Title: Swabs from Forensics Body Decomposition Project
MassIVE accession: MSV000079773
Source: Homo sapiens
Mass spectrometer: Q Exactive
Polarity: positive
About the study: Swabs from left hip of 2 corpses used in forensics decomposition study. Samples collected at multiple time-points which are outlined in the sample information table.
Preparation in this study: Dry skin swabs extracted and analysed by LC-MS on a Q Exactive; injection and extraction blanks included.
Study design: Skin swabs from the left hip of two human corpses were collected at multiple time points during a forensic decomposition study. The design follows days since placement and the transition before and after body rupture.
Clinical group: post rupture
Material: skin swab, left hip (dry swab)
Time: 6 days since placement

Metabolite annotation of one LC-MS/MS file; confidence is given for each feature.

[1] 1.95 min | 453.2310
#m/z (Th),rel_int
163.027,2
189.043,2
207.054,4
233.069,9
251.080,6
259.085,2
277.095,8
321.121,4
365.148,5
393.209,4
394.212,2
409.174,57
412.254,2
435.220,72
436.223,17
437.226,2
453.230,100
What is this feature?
Not annotated.

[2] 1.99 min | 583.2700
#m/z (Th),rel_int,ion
87.045,10,C4H7O2+
89.060,80,C4H9O2+
90.064,4,
98.985,7,H4O4P+
107.071,2,
113.060,10,C6H9O2+
125.000,100,C2H6O4P+
126.004,2,
131.071,2,
133.086,51,
134.089,3,
135.011,5,
159.117,4,C12H15+
169.026,36,C4H10O5P+
177.112,13,
197.048,2,
213.052,7,C6H14O6P+
257.078,9,C8H18O7P+
275.089,2,
301.104,8,C10H22O8P+
345.132,3,
447.347,3,
463.251,7,
583.273,20,C22H48O15P+ precursor
Best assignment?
Likely formula C22H47O15P ([M+H]+, ion C22H48O15P+). Class: Organic phosphoric acids and derivatives. (p = 0.94).
Candidates for C22H47O15P [M+H]+, with the chance of each: 20% O=P(O)(O)OCCOCCOCCOCCOCCOCCOCCOCCOCCOCCOCCO (in silico); 80% none of these

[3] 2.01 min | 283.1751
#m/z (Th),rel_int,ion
79.055,9,
81.070,29,
82.075,2,
87.045,4,C4H7O2+
89.060,100,C4H9O2+
90.064,4,
97.065,3,
107.071,4,
133.086,39,
151.098,2,C6H15O4+
163.042,5,
177.112,19,
181.053,6,
195.123,16,C8H19O5+
239.149,3,C10H23O6+
267.180,15,
Best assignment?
Level 3: C12H26O7 | [M+H]+ | Hexaethylene glycol or isomer | OCCOCCOCCOCCOCCOCCO. Belongs to Organooxygen compounds.
